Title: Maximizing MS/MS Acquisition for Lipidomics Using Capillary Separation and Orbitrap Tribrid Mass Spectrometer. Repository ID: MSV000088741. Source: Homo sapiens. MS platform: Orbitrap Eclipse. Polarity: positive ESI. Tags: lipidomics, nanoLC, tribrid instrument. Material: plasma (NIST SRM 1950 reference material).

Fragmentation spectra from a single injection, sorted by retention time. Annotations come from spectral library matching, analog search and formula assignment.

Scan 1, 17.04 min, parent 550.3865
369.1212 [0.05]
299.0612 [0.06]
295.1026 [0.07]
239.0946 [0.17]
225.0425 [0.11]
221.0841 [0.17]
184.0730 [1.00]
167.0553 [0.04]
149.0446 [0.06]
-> Lipid: LPC 20:1 (C28H56NO7P, [M+H]+).
Peaks:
- m/z 184.0730 C5H15NO4P+

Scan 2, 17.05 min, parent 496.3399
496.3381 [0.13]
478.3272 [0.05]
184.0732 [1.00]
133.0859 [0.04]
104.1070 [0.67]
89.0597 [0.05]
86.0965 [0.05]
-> [M+H]+ of LPC 16:0, C24H50NO7P (rule-based lipid annotation).
Peaks:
- m/z 86.0965 C5H12N+
- m/z 104.1070 C5H14NO+
- m/z 184.0732 C5H15NO4P+
- m/z 478.3272 C24H49NO6P+
- m/z 496.3381 C24H51NO7P+ (precursor)

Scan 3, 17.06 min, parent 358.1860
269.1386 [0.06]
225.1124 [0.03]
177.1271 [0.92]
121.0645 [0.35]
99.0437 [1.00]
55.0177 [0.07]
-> The ion is C17H28NO7+. Confidence 0.91.
Peaks:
- m/z 55.0177 C3H3O+
- m/z 99.0437 C5H7O2+
- m/z 121.0645 C8H9O+
- m/z 177.1271 C12H17O+
- m/z 269.1386 C14H21O5+

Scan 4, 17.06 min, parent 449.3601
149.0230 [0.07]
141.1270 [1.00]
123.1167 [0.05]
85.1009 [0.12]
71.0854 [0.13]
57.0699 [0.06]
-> Likely formula C26H50O4 ([M+Na]+, ion C26H50NaO4+). Class: Fatty Acyls. This ion alone may not settle the call. Confidence 0.92.
Peaks:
- m/z 57.0699 C4H9+
- m/z 71.0854 C5H11+
- m/z 85.1009 C6H13+
- m/z 123.1167 C9H15+
- m/z 141.1270 C9H17O+

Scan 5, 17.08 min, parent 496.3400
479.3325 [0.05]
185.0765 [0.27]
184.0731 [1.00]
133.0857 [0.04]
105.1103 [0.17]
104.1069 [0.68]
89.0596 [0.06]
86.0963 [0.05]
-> LPC 16:0, C24H50NO7P, [M+H]+; lysophosphatidylcholine by its class-specific fragments.
Peaks:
- m/z 86.0963 C5H12N+
- m/z 104.1069 C5H14NO+
- m/z 184.0731 C5H15NO4P+

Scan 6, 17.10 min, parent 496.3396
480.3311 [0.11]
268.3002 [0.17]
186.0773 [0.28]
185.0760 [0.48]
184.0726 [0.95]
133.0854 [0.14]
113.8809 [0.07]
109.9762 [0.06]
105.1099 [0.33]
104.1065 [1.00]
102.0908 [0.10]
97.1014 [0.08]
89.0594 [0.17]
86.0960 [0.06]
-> LPC 16:0, C24H50NO7P, [M+H]+; lysophosphatidylcholine by its class-specific fragments.
Peaks:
- m/z 86.0960 C5H12N+
- m/z 97.1014 C7H13+
- m/z 102.0908 C5H12NO+
- m/z 104.1065 C5H14NO+
- m/z 184.0726 C5H15NO4P+

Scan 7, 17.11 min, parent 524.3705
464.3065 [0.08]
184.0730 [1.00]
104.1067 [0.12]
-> Lipid: LPC 18:0 (C26H54NO7P, [M+H]+).
Peaks:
- m/z 104.1067 C5H14NO+
- m/z 184.0730 C5H15NO4P+

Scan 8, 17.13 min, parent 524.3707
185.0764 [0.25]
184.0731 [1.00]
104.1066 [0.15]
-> LPC 18:0, C26H54NO7P, [M+H]+; lysophosphatidylcholine by its class-specific fragments.
Peaks:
- m/z 104.1066 C5H14NO+
- m/z 184.0731 C5H15NO4P+

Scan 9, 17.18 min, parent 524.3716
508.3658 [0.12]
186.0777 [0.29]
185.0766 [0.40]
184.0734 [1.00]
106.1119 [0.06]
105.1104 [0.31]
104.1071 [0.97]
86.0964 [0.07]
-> Lipid: LPC 18:0 (C26H54NO7P, [M+H]+).
Peaks:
- m/z 86.0964 C5H12N+
- m/z 104.1071 C5H14NO+
- m/z 184.0734 C5H15NO4P+

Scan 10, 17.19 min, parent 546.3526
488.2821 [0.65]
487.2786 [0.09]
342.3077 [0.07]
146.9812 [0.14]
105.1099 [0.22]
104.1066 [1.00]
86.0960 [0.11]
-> Lipid LPC 18:0 (C26H54NO7P, [M+Na]+), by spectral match.
Peaks:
- m/z 86.0960 C5H12N+
- m/z 104.1066 C5H14NO+
- m/z 146.9812 C2H5NaO4P+
- m/z 487.2786 C23H45NaO7P+

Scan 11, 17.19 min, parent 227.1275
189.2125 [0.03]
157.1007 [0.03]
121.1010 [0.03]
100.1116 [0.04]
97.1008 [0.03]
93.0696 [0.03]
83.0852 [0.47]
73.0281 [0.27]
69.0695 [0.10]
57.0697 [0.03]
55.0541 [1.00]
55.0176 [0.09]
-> Likely formula C12H18O4 ([M+H]+, ion C12H19O4+). Confidence 0.97.
Possible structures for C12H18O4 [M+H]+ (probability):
- 1,6-Bis(acryloyloxy)hexane, C=CC(=O)OCCCCCCOC(=O)C=C (48%)
- (3-methyl-5-prop-2-enoyloxypentyl) prop-2-enoate, C=CC(=O)OCCC(C)CCOC(=O)C=C (7%)
- 2-prop-2-enoyloxyhexyl prop-2-enoate, C=CC(=O)OCC(CCCC)OC(=O)C=C (4%)
- 5-prop-2-enoyloxyhexyl prop-2-enoate, C=CC(=O)OCCCCC(C)OC(=O)C=C (4%)
- other (37%)
Peaks:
- m/z 55.0176 C3H3O+
- m/z 55.0541 C4H7+
- m/z 69.0695 C5H9+
- m/z 73.0281 C3H5O2+
- m/z 83.0852 C6H11+

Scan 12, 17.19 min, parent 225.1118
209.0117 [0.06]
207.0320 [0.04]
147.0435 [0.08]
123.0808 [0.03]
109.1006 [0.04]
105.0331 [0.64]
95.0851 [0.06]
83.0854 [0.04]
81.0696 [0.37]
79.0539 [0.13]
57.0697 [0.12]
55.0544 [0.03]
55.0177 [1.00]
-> Likely formula C12H16O4 ([M+H]+, ion C12H17O4+). Confidence 0.92.
Possible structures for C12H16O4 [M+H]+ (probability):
- (2-prop-2-enoyloxycyclohexyl) prop-2-enoate, C=CC(=O)OC1CCCCC1OC(=O)C=C (8%)
- (4-prop-2-enoyloxycyclohexyl) prop-2-enoate, C=CC(=O)OC1CCC(OC(=O)C=C)CC1 (8%)
- (3-prop-2-enoyloxycyclohexyl) prop-2-enoate, C=CC(=O)OC1CCCC(OC(=O)C=C)C1 (3%)
- other (81%)
Peaks:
- m/z 55.0177 C3H3O+
- m/z 57.0697 C4H9+
- m/z 79.0539 C6H7+
- m/z 81.0696 C6H9+
- m/z 95.0851 C7H11+
- m/z 105.0331 C7H5O+
- m/z 109.1006 C8H13+
- m/z 147.0435 C9H7O2+

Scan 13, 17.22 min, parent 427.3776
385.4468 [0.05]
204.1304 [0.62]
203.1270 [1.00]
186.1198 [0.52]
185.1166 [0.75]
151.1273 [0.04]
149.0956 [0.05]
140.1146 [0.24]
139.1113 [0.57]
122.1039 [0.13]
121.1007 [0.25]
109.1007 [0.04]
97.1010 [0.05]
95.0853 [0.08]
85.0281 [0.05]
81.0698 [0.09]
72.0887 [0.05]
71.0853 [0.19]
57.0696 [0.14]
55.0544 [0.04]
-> Likely formula C26H50O4 ([M+H]+, ion C26H51O4+). Class: Fatty Acyls. Confidence 0.99.
Possible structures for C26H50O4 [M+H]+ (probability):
- bis (2ethylhexyl) sebacate, CCCCC(CC)COC(=O)CCCCCCCCC(=O)OCC(CC)CCCC (10%)
- Dioctyl sebacate, CCCCCCCCOC(=O)CCCCCCCCC(=O)OCCCCCCCC (10%)
- bis(6-methylheptyl) decanedioate, CC(C)CCCCCOC(=O)CCCCCCCCC(=O)OCCCCCC(C)C (3%)
- other (77%)
Peaks:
- m/z 55.0544 C4H7+
- m/z 57.0696 C4H9+
- m/z 71.0853 C5H11+
- m/z 81.0698 C6H9+
- m/z 85.0281 C4H5O2+
- m/z 95.0853 C7H11+
- m/z 97.1010 C7H13+
- m/z 109.1007 C8H13+
- m/z 121.1007 C9H13+
- m/z 139.1113 C9H15O+
- m/z 149.0956 C10H13O+
- m/z 185.1166 C10H17O3+
- m/z 203.1270 C10H19O4+

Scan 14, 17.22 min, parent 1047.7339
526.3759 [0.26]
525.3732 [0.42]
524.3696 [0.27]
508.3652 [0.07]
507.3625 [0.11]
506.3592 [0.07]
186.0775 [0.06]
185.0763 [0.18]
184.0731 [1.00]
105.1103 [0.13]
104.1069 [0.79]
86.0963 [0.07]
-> The ion is C52H109N2O14P2+. Class: Glycerophospholipids. Confidence 0.99.
Peaks:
- m/z 86.0963 C5H12N+
- m/z 104.1069 C5H14NO+
- m/z 184.0731 C5H15NO4P+
- m/z 506.3592 C26H53NO6P+
- m/z 508.3652 C26H56NO4P2+

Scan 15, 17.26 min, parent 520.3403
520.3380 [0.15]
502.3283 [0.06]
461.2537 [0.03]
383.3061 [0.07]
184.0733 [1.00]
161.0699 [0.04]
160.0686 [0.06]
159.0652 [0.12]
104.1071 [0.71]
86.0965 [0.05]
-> [M+H]+ of LPC 18:2, C26H50NO7P (rule-based lipid annotation).
Peaks:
- m/z 86.0965 C5H12N+
- m/z 104.1071 C5H14NO+
- m/z 159.0652 C7H11O4+
- m/z 184.0733 C5H15NO4P+
- m/z 502.3283 C26H49NO6P+
- m/z 520.3380 C26H51NO7P+ (precursor)

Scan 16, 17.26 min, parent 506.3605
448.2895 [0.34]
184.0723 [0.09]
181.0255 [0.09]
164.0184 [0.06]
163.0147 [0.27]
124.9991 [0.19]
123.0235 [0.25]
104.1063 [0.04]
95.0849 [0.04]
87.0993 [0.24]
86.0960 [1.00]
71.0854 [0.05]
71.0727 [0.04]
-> The ion is C26H53NO6P+. Class: Glycerophospholipids. Confidence 0.97.
Peaks:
- m/z 71.0854 C5H11+
- m/z 86.0960 C5H12N+
- m/z 95.0849 C7H11+
- m/z 124.9991 C2H6O4P+
- m/z 163.0147 C5H8O4P+
- m/z 181.0255 C5H10O5P+
- m/z 184.0723 C5H15NO4P+

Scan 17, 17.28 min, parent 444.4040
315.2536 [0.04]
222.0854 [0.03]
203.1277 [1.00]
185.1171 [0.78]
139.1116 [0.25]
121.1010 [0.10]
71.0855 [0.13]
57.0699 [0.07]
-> Likely formula C26H50O4 ([M+NH4]+, ion C26H54NO4+). Class: Fatty Acyls. Confidence 0.96.
Possible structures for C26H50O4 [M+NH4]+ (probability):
- bis (2ethylhexyl) sebacate, CCCCC(CC)COC(=O)CCCCCCCCC(=O)OCC(CC)CCCC (22%)
- Dioctyl sebacate, CCCCCCCCOC(=O)CCCCCCCCC(=O)OCCCCCCCC (8%)
- other (70%)
Peaks:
- m/z 57.0699 C4H9+
- m/z 71.0855 C5H11+
- m/z 121.1010 C9H13+
- m/z 139.1116 C9H15O+
- m/z 185.1171 C10H17O3+
- m/z 203.1277 C10H19O4+

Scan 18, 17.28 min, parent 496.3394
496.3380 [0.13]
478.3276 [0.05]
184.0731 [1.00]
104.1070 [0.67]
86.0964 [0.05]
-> [M+H]+ of LPC 16:0, C24H50NO7P (rule-based lipid annotation).
Peaks:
- m/z 86.0964 C5H12N+
- m/z 104.1070 C5H14NO+
- m/z 184.0731 C5H15NO4P+
- m/z 478.3276 C24H49NO6P+
- m/z 496.3380 C24H51NO7P+ (precursor)
